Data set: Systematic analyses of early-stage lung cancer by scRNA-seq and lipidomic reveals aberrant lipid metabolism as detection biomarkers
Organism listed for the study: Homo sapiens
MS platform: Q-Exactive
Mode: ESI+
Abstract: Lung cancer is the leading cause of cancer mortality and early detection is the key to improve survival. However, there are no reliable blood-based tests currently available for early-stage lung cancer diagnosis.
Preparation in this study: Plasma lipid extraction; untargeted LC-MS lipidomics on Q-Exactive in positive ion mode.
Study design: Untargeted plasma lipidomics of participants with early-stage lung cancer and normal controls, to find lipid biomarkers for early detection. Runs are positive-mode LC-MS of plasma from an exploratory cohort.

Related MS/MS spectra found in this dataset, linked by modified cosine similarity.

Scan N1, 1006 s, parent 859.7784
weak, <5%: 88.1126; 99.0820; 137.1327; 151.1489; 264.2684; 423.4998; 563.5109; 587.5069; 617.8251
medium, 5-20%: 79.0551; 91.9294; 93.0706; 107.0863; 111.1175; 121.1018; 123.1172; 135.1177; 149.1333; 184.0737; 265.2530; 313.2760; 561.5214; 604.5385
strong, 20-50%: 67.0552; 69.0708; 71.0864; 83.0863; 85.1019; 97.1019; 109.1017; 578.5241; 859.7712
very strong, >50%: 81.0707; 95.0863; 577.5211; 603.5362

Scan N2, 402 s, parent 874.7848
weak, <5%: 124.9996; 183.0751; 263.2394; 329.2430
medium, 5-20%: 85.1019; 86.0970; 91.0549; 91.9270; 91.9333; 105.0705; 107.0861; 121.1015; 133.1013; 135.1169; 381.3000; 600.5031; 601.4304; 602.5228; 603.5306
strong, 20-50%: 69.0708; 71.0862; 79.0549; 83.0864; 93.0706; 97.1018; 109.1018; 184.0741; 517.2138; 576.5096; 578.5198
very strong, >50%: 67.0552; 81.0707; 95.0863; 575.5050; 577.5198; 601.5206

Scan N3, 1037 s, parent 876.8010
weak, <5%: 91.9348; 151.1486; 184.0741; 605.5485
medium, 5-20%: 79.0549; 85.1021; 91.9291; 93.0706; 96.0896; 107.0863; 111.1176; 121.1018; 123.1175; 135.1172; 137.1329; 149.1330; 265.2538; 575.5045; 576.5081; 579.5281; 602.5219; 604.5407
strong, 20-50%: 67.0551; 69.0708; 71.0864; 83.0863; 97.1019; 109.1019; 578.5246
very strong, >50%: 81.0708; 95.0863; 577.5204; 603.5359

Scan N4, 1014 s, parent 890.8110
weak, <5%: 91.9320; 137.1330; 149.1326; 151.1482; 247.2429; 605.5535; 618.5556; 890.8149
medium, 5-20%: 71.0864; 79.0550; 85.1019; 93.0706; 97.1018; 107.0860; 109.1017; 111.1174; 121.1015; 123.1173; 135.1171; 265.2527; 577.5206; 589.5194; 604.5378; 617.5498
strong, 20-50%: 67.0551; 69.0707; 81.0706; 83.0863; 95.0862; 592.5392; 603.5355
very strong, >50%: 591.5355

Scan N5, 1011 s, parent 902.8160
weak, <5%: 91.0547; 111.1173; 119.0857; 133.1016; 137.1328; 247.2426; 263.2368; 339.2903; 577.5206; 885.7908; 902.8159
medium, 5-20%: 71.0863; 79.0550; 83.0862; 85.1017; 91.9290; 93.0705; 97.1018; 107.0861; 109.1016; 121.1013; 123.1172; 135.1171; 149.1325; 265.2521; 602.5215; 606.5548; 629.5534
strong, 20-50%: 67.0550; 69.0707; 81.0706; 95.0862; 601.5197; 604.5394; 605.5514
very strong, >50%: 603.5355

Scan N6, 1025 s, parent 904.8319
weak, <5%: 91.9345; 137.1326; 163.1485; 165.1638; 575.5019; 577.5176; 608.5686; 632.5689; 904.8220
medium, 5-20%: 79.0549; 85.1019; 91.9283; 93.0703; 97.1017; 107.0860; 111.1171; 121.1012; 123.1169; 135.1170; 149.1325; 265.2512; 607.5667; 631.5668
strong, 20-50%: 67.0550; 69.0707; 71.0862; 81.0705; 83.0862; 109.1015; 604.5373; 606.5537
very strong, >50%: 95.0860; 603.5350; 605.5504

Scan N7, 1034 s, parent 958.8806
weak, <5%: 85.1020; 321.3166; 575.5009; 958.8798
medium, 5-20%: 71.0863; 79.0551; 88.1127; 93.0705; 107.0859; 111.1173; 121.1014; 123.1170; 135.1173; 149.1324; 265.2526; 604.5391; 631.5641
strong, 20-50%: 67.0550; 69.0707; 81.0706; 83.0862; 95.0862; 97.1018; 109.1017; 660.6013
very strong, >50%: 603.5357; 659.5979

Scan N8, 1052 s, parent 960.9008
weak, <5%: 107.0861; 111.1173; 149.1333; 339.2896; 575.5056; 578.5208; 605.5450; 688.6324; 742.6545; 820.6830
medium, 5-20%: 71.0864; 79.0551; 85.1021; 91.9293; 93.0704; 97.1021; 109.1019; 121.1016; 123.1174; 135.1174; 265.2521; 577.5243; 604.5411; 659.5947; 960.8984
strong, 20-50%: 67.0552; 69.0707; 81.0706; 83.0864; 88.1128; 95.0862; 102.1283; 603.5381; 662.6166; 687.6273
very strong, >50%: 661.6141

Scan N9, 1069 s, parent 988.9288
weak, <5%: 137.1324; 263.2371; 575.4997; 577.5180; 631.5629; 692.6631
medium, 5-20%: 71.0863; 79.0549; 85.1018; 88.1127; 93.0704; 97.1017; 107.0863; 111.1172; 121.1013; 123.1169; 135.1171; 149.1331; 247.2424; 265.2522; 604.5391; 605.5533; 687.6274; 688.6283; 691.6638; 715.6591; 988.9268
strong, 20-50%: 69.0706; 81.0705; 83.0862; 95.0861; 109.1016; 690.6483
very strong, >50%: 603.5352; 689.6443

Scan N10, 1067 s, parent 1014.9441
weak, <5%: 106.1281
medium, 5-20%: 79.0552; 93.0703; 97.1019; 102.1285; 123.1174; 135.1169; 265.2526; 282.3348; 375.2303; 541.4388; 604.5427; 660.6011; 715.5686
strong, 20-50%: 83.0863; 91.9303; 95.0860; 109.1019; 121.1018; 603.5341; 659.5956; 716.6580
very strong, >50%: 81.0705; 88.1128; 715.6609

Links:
N3 to N7: +82.0797, +C6H10
N3 to N6: +28.0309, +C2H4
N1 to N3: +17.0226, +H3N
N2 to N3: +2.0162, +H2
N7 to N8: +2.0201, +H2
N7 to N10: +56.0635, +C4H8
N4 to N6: +14.0209, +CH2
N5 to N6: +2.0159, +H2
N6 to N9: +84.0969, +C6H12

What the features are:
N3: [M+NH4]+ of TG 52:2, C55H102O6 (rule-based lipid annotation). Only the total of carbons and double bonds is known.
N7: Lipid: TG 58:3 (C61H112O6, [M+NH4]+). Only the total of carbons and double bonds is known.
N6: Composition C57H110NO6+; not identified further. Class: Glycerolipids.
N1: Likely formula C55H102O6 ([M+H]+, ion C55H103O6+). Class: Glycerolipids.
N2: The ion is best explained as C55H104NO6+.
N8: Composition C61H118NO6+; not identified further. Class: Glycerolipids.
N10: Composition C65H124NO6+; not identified further. Class: Glycerolipids.
N4: Likely formula C56H104O6 ([M+NH4]+, ion C56H108NO6+). Class: Glycerolipids.
N5: Lipid: TG 54:3 (C57H104O6, [M+NH4]+).
N9: Composition C63H122NO6+; not identified further. Class: Glycerolipids.
